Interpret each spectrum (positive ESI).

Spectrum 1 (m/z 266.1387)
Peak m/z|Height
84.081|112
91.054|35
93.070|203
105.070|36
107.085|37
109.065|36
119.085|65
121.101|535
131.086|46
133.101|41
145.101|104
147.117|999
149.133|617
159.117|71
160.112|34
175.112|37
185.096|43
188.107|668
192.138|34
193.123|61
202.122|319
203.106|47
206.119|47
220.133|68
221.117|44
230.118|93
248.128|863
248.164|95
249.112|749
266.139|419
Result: Composition C14H20NO4+; not identified further. tR 303 s.
Peak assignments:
  266.139 precursor
  249.112 C14H17O4+ loss of NH3
  248.128 C14H18NO3+ loss of H2O
  230.118 C14H16NO2+ loss of 2 H2O
  221.117 C13H17O3+ loss of CH3NO
  220.133 C13H18NO2+ loss of CH2O2
  203.106 C13H15O2+ loss of CH5NO2
  202.122 C13H16NO+ loss of CH2O2 + H2O
  193.123 C12H17O2+ loss of C2H3NO2
  188.107 C12H14NO+ loss of C2H6O3
  185.096 C13H13O+ loss of CH7NO3
  149.133 C11H17+
  147.117 C11H15+
  131.086 C10H11+
  119.085 C9H11+
  93.070 C7H9+
  84.081 C5H10N+

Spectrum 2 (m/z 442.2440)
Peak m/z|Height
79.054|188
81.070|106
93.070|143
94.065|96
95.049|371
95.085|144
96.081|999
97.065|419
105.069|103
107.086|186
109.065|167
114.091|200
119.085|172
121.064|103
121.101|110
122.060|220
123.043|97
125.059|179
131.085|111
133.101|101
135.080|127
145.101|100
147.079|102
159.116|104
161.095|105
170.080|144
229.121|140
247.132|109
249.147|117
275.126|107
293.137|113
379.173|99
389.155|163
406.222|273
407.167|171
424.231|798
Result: Composition C22H36NO8+; not identified further. tR 303 s.
Peak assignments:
  406.222 C22H32NO6+ loss of 2 H2O
  170.080 C8H12NO3+
  161.095 C11H13O+
  147.079 C10H11O+
  135.080 C9H11O+
  131.085 C10H11+
  125.059 C7H9O2+
  123.043 C7H7O2+
  122.060 C7H8NO+
  121.064 C8H9O+
  119.085 C9H11+
  114.091 C6H12NO+
  109.065 C7H9O+
  107.086 C8H11+
  105.069 C8H9+
  97.065 C6H9O+
  96.081 C6H10N+
  95.085 C7H11+
  95.049 C6H7O+
  94.065 C6H8N+
  93.070 C7H9+
  81.070 C6H9+
  79.054 C6H7+

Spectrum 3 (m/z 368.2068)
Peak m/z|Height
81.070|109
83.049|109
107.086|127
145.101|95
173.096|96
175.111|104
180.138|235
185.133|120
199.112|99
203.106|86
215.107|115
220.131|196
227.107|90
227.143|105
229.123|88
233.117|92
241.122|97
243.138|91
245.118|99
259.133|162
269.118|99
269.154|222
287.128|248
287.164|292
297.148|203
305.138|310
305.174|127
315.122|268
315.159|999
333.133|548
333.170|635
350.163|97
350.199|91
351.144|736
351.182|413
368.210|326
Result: Composition C19H30NO6+; not identified further. tR 303 s.
Peak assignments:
  368.210 precursor
  351.182 C19H27O6+ loss of NH3
  333.170 C19H25O5+ loss of H2O + NH3
  315.159 C19H23O4+ loss of 2 H2O + NH3
  305.174 C18H25O4+ loss of CH5NO2
  305.138 C17H21O5+ loss of C2H9NO
  297.148 C19H21O3+ loss of H9NO3
  287.164 C18H23O3+ loss of CH7NO3
  287.128 C17H19O4+ loss of C2H11NO2
  269.154 C18H21O2+ loss of CH9NO4
  269.118 C17H17O3+ loss of C2H13NO3
  259.133 C16H19O3+
  243.138 C16H19O2+
  241.122 C16H17O2+
  233.117 C14H17O3+
  227.143 C16H19O+
  203.106 C13H15O2+
  199.112 C14H15O+
  185.133 C14H17+
  180.138 C11H18NO+
  175.111 C12H15O+
  173.096 C12H13O+
  107.086 C8H11+
  83.049 C5H7O+
  81.070 C6H9+

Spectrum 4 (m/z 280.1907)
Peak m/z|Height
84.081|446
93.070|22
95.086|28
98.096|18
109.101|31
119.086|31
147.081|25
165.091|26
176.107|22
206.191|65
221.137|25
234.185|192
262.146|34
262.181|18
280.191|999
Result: Composition C16H26NO3+; not identified further. tR 304 s.
Peak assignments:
  280.191 precursor
  262.181 C16H24NO2+ loss of H2O
  234.185 C15H24NO+ loss of CH2O2
  206.191 C14H24N+ loss of C2H2O3
  176.107 C11H14NO+
  165.091 C10H13O2+
  147.081 C10H11O+
  119.086 C9H11+
  109.101 C8H13+
  98.096 C6H12N+
  95.086 C7H11+
  93.070 C7H9+
  84.081 C5H10N+

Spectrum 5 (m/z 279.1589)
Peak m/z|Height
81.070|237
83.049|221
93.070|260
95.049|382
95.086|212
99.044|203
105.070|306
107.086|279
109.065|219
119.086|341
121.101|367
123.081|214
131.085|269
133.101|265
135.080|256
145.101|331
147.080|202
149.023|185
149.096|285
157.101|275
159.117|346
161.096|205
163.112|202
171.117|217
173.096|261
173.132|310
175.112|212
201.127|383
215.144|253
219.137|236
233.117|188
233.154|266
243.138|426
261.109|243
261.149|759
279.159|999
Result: Composition C16H23O4+; not identified further. tR 308 s.
Peak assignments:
  279.159 precursor
  261.149 C16H21O3+ loss of H2O
  243.138 C16H19O2+ loss of 2 H2O
  233.154 C15H21O2+ loss of CH2O2
  233.117 C14H17O3+ loss of C2H6O
  219.137 C14H19O2+ loss of C2H4O2
  215.144 C15H19O+ loss of CH2O2 + H2O
  201.127 C14H17O+ loss of C2H6O3
  175.112 C12H15O+
  173.132 C13H17+
  173.096 C12H13O+
  171.117 C13H15+
  163.112 C11H15O+
  161.096 C11H13O+
  157.101 C12H13+
  149.096 C10H13O+
  149.023 C8H5O3+
  147.080 C10H11O+
  135.080 C9H11O+
  131.085 C10H11+
  123.081 C8H11O+
  119.086 C9H11+
  109.065 C7H9O+
  107.086 C8H11+
  105.070 C8H9+
  99.044 C5H7O2+
  95.086 C7H11+
  95.049 C6H7O+
  93.070 C7H9+
  83.049 C5H7O+
  81.070 C6H9+

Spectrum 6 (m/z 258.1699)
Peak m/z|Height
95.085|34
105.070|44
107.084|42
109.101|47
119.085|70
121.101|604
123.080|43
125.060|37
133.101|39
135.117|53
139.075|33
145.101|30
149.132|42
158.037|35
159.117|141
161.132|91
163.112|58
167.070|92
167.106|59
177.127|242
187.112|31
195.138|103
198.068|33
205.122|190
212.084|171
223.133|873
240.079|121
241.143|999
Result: C13H24NO4+; most likely C13H20O4 as [M+NH4]+. No structure assigned. tR 310 s.
Peak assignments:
  241.143 C13H21O4+ loss of NH3
  223.133 C13H19O3+ loss of H2O + NH3
  205.122 C13H17O2+ loss of 2 H2O + NH3
  195.138 C12H19O2+ loss of CH5NO2
  177.127 C12H17O+ loss of CH7NO3
  167.106 C10H15O2+ loss of C3H9NO2
  163.112 C11H15O+ loss of C2H9NO3
  161.132 C12H17+ loss of CH7NO4
  149.132 C11H17+
  135.117 C10H15+
  123.080 C8H11O+
  119.085 C9H11+
  109.101 C8H13+
  105.070 C8H9+

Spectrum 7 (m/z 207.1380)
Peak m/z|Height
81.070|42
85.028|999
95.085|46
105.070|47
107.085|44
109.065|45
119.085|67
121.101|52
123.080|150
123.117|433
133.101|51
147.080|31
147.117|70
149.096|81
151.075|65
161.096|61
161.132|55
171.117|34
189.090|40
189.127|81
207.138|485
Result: Composition C13H19O2+; not identified further. tR 313 s.
Peak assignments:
  207.138 precursor
  189.127 C13H17O+ loss of H2O
  161.132 C12H17+ loss of CH2O2
  161.096 C11H13O+ loss of C2H6O
  151.075 C9H11O2+ loss of C4H8
  149.096 C10H13O+ loss of C3H6O
  147.117 C11H15+ loss of C2H4O2
  123.117 C9H15+ loss of C4H4O2
  123.080 C8H11O+ loss of C5H8O
  119.085 C9H11+ loss of C4H8O2
  109.065 C7H9O+ loss of C6H10O
  107.085 C8H11+
  105.070 C8H9+
  95.085 C7H11+
  85.028 C4H5O2+
  81.070 C6H9+

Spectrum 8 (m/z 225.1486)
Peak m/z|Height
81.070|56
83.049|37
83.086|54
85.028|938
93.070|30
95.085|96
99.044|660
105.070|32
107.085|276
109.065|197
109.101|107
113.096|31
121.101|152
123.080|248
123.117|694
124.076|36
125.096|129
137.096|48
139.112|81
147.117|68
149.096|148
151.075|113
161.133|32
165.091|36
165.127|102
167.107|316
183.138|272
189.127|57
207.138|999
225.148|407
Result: Composition C13H21O3+; not identified further. tR 313 s.
Peak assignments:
  225.148 precursor
  207.138 C13H19O2+ loss of H2O
  189.127 C13H17O+ loss of 2 H2O
  183.138 C11H19O2+ loss of C2H2O
  167.107 C10H15O2+ loss of C3H6O
  165.127 C11H17O+ loss of C2H4O2
  151.075 C9H11O2+ loss of C4H10O
  149.096 C10H13O+ loss of C3H8O2
  147.117 C11H15+ loss of C2H6O3
  139.112 C9H15O+ loss of C4H6O2
  137.096 C9H13O+ loss of C4H8O2
  125.096 C8H13O+
  123.117 C9H15+
  123.080 C8H11O+
  109.101 C8H13+
  109.065 C7H9O+
  107.085 C8H11+
  99.044 C5H7O2+
  95.085 C7H11+
  85.028 C4H5O2+
  83.086 C6H11+
  81.070 C6H9+

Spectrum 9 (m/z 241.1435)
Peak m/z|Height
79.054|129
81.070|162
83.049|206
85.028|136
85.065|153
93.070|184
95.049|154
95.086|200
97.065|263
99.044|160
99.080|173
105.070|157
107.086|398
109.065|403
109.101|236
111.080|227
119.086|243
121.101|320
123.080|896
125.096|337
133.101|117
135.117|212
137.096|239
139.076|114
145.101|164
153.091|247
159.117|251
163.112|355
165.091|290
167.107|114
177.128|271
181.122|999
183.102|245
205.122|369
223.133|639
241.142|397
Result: C13H21O4+; most likely C13H20O4 as [M+H]+. No structure assigned. tR 316 s.
Peak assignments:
  241.142 precursor
  223.133 C13H19O3+ loss of H2O
  205.122 C13H17O2+ loss of 2 H2O
  183.102 C10H15O3+ loss of C3H6O
  181.122 C11H17O2+ loss of C2H4O2
  177.128 C12H17O+ loss of CH2O2 + H2O
  167.107 C10H15O2+ loss of C3H6O2
  165.091 C10H13O2+ loss of C3H8O2
  163.112 C11H15O+ loss of C2H6O3
  153.091 C9H13O2+ loss of C4H8O2
  139.076 C8H11O2+
  137.096 C9H13O+
  135.117 C10H15+
  125.096 C8H13O+
  123.080 C8H11O+
  119.086 C9H11+
  111.080 C7H11O+
  109.101 C8H13+
  109.065 C7H9O+
  107.086 C8H11+
  105.070 C8H9+
  99.080 C6H11O+
  99.044 C5H7O2+
  97.065 C6H9O+
  95.086 C7H11+
  95.049 C6H7O+
  93.070 C7H9+
  85.065 C5H9O+
  85.028 C4H5O2+
  83.049 C5H7O+
  81.070 C6H9+
  79.054 C6H7+

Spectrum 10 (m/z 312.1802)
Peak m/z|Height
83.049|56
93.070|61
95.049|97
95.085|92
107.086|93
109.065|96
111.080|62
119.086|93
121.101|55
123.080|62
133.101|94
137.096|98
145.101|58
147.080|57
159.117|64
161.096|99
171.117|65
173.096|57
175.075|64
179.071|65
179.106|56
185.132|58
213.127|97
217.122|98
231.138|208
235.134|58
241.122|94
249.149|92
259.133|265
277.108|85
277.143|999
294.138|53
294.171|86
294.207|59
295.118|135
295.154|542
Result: C16H26NO5+; most likely C16H22O5 as [M+NH4]+. No structure assigned. tR 316 s.
Peak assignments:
  295.154 C16H23O5+ loss of NH3
  294.171 C16H24NO4+ loss of H2O
  277.143 C16H21O4+ loss of H2O + NH3
  259.133 C16H19O3+ loss of 2 H2O + NH3
  249.149 C15H21O3+ loss of CH5NO2
  241.122 C16H17O2+ loss of H9NO3
  235.134 C14H19O3+ loss of C2H7NO2
  231.138 C15H19O2+ loss of CH7NO3
  217.122 C14H17O2+ loss of C2H9NO3
  213.127 C15H17O+ loss of CH9NO4
  185.132 C14H17+
  179.106 C11H15O2+
  179.071 C10H11O3+
  171.117 C13H15+
  161.096 C11H13O+
  147.080 C10H11O+
  137.096 C9H13O+
  123.080 C8H11O+
  119.086 C9H11+
  111.080 C7H11O+
  109.065 C7H9O+
  107.086 C8H11+
  95.085 C7H11+
  95.049 C6H7O+
  93.070 C7H9+
  83.049 C5H7O+

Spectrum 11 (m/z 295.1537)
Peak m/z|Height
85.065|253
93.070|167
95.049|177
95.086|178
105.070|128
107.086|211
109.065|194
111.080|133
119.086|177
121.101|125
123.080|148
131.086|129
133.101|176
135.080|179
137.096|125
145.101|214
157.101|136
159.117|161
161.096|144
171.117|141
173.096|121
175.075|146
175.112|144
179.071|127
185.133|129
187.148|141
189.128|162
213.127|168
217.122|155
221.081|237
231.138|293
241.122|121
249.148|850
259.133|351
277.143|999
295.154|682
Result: Composition C16H23O5+; not identified further. May be an in-source fragment of scan 10. tR 316 s.
Peak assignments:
  295.154 precursor
  277.143 C16H21O4+ loss of H2O
  259.133 C16H19O3+ loss of 2 H2O
  249.148 C15H21O3+ loss of CH2O2
  241.122 C16H17O2+ loss of 3 H2O
  231.138 C15H19O2+ loss of CH2O2 + H2O
  221.081 C12H13O4+ loss of C4H10O
  217.122 C14H17O2+ loss of C2H6O3
  213.127 C15H17O+ loss of CH6O4
  189.128 C13H17O+
  187.148 C14H19+
  185.133 C14H17+
  179.071 C10H11O3+
  175.112 C12H15O+
  175.075 C11H11O2+
  173.096 C12H13O+
  171.117 C13H15+
  161.096 C11H13O+
  157.101 C12H13+
  137.096 C9H13O+
  135.080 C9H11O+
  131.086 C10H11+
  123.080 C8H11O+
  119.086 C9H11+
  111.080 C7H11O+
  109.065 C7H9O+
  107.086 C8H11+
  105.070 C8H9+
  95.086 C7H11+
  95.049 C6H7O+
  93.070 C7H9+
  85.065 C5H9O+

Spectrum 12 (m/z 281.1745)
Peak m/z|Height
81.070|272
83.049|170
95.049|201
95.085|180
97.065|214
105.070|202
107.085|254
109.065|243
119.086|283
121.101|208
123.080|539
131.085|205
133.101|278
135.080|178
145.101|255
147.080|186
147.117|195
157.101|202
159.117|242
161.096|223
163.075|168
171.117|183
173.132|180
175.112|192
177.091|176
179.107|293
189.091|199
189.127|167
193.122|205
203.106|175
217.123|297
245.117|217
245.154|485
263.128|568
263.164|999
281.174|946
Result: Composition C16H25O4+; not identified further. tR 318 s.
Peak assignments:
  281.174 precursor
  263.164 C16H23O3+ loss of H2O
  245.154 C16H21O2+ loss of 2 H2O
  217.123 C14H17O2+ loss of C2H8O2
  203.106 C13H15O2+ loss of C3H10O2
  193.122 C12H17O2+ loss of C4H8O2
  189.127 C13H17O+ loss of C3H8O3
  179.107 C11H15O2+
  177.091 C11H13O2+
  175.112 C12H15O+
  173.132 C13H17+
  171.117 C13H15+
  163.075 C10H11O2+
  161.096 C11H13O+
  147.117 C11H15+
  147.080 C10H11O+
  135.080 C9H11O+
  131.085 C10H11+
  123.080 C8H11O+
  119.086 C9H11+
  109.065 C7H9O+
  107.085 C8H11+
  105.070 C8H9+
  97.065 C6H9O+
  95.085 C7H11+
  95.049 C6H7O+
  83.049 C5H7O+
  81.070 C6H9+

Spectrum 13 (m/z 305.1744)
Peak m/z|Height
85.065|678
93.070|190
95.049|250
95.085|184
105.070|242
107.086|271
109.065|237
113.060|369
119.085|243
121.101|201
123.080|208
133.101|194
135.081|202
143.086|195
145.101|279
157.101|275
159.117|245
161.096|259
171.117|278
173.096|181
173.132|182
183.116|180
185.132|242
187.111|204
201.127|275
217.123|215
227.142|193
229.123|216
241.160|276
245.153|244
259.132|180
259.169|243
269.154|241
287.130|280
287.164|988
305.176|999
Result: Composition C18H25O4+; not identified further. tR 320 s.
Peak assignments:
  305.176 precursor
  287.164 C18H23O3+ loss of H2O
  269.154 C18H21O2+ loss of 2 H2O
  259.169 C17H23O2+ loss of CH2O2
  259.132 C16H19O3+ loss of C2H6O
  245.153 C16H21O2+ loss of C2H4O2
  241.160 C17H21O+ loss of CH2O2 + H2O
  229.123 C15H17O2+ loss of C3H8O2
  227.142 C16H19O+ loss of C2H6O3
  217.123 C14H17O2+ loss of C4H8O2
  201.127 C14H17O+
  187.111 C13H15O+
  185.132 C14H17+
  183.116 C14H15+
  173.132 C13H17+
  173.096 C12H13O+
  171.117 C13H15+
  161.096 C11H13O+
  157.101 C12H13+
  143.086 C11H11+
  135.081 C9H11O+
  123.080 C8H11O+
  119.085 C9H11+
  113.060 C6H9O2+
  109.065 C7H9O+
  107.086 C8H11+
  105.070 C8H9+
  95.085 C7H11+
  95.049 C6H7O+
  93.070 C7H9+
  85.065 C5H9O+

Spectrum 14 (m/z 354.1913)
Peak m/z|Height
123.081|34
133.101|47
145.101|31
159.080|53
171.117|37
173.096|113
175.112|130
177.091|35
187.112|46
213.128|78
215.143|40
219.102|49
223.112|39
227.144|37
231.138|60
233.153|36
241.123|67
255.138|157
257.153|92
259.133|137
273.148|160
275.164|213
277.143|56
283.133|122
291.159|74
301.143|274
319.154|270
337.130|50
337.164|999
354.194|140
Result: C18H28NO6+; most likely C18H24O6 as [M+NH4]+. No structure assigned. tR 321 s.
Peak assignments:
  354.194 precursor
  337.164 C18H25O6+ loss of NH3
  319.154 C18H23O5+ loss of H2O + NH3
  301.143 C18H21O4+ loss of 2 H2O + NH3
  291.159 C17H23O4+ loss of CH5NO2
  283.133 C18H19O3+ loss of H9NO3
  277.143 C16H21O4+ loss of C2H7NO2
  275.164 C17H23O3+ loss of CH5NO3
  273.148 C17H21O3+ loss of CH7NO3
  259.133 C16H19O3+ loss of C2H9NO3
  257.153 C17H21O2+ loss of CH7NO4
  255.138 C17H19O2+ loss of CH9NO4
  241.123 C16H17O2+
  231.138 C15H19O2+
  219.102 C13H15O3+
  213.128 C15H17O+
  187.112 C13H15O+
  175.112 C12H15O+
  173.096 C12H13O+
  159.080 C11H11O+

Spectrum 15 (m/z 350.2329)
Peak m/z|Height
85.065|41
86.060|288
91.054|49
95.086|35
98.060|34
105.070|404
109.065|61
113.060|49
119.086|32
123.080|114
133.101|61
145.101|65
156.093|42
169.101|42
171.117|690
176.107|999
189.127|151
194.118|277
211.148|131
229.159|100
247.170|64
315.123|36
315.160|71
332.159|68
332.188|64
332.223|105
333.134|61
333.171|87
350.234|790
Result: Composition C20H32NO4+; not identified further. tR 322 s.
Peak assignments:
  350.234 precursor
  332.223 C20H30NO3+ loss of H2O
  247.170 C16H23O2+
  229.159 C16H21O+
  194.118 C11H16NO2+
  189.127 C13H17O+
  176.107 C11H14NO+
  171.117 C13H15+
  169.101 C13H13+
  123.080 C8H11O+
  113.060 C6H9O2+
  109.065 C7H9O+
  105.070 C8H9+
  91.054 C7H7+
  86.060 C4H8NO+
  85.065 C5H9O+

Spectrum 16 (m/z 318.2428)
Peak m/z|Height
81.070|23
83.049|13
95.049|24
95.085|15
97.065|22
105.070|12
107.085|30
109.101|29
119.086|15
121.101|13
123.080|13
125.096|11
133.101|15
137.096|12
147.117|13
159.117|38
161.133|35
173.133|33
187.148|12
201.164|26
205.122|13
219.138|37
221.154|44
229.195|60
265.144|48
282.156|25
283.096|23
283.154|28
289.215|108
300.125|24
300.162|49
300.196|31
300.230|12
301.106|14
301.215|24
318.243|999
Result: Composition C20H32NO2+; not identified further. tR 323 s.
Peak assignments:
  318.243 precursor
  301.215 C20H29O2+ loss of NH3
  289.215 C19H29O2+ loss of CH3N
  229.195 C17H25+ loss of C3H7NO2
  221.154 C14H21O2+ loss of C6H11N
  219.138 C14H19O2+ loss of C6H13N
  205.122 C13H17O2+
  201.164 C15H21+
  187.148 C14H19+
  173.133 C13H17+
  161.133 C12H17+
  147.117 C11H15+
  137.096 C9H13O+
  125.096 C8H13O+
  123.080 C8H11O+
  119.086 C9H11+
  109.101 C8H13+
  107.085 C8H11+
  105.070 C8H9+
  97.065 C6H9O+
  95.085 C7H11+
  95.049 C6H7O+
  83.049 C5H7O+
  81.070 C6H9+

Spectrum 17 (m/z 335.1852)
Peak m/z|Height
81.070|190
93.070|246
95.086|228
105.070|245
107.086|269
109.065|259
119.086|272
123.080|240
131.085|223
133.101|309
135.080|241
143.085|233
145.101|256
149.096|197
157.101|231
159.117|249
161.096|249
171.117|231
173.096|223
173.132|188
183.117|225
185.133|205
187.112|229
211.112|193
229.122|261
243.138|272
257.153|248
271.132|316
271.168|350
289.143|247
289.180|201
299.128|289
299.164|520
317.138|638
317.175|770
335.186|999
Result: Composition C19H27O5+; not identified further. tR 324 s.
Peak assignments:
  335.186 precursor
  317.175 C19H25O4+ loss of H2O
  299.164 C19H23O3+ loss of 2 H2O
  289.180 C18H25O3+ loss of CH2O2
  289.143 C17H21O4+ loss of C2H6O
  271.168 C18H23O2+ loss of CH2O2 + H2O
  271.132 C17H19O3+ loss of C2H8O2
  257.153 C17H21O2+ loss of C2H6O3
  243.138 C16H19O2+ loss of C3H8O3
  229.122 C15H17O2+
  187.112 C13H15O+
  185.133 C14H17+
  183.117 C14H15+
  173.132 C13H17+
  173.096 C12H13O+
  171.117 C13H15+
  161.096 C11H13O+
  157.101 C12H13+
  149.096 C10H13O+
  143.085 C11H11+
  135.080 C9H11O+
  131.085 C10H11+
  123.080 C8H11O+
  119.086 C9H11+
  109.065 C7H9O+
  107.086 C8H11+
  105.070 C8H9+
  95.086 C7H11+
  93.070 C7H9+
  81.070 C6H9+

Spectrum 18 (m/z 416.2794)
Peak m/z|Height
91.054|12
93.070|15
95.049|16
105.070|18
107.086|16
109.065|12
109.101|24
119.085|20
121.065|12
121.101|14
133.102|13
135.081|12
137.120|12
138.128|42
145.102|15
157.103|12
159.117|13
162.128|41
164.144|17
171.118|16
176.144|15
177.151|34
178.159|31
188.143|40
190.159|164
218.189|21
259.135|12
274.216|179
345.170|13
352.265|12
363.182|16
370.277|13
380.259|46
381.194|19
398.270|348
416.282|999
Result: No confident match or formula. tR 327 s.

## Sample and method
Source given for the study: environmental samples
Instrument: Q Exactive
Method: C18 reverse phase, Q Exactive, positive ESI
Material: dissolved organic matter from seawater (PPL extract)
Extract: solid phase extraction (PPL), methanol
Data set: Lab ETNP 2017 and 2018
Keywords: DOM, marine metabolomes
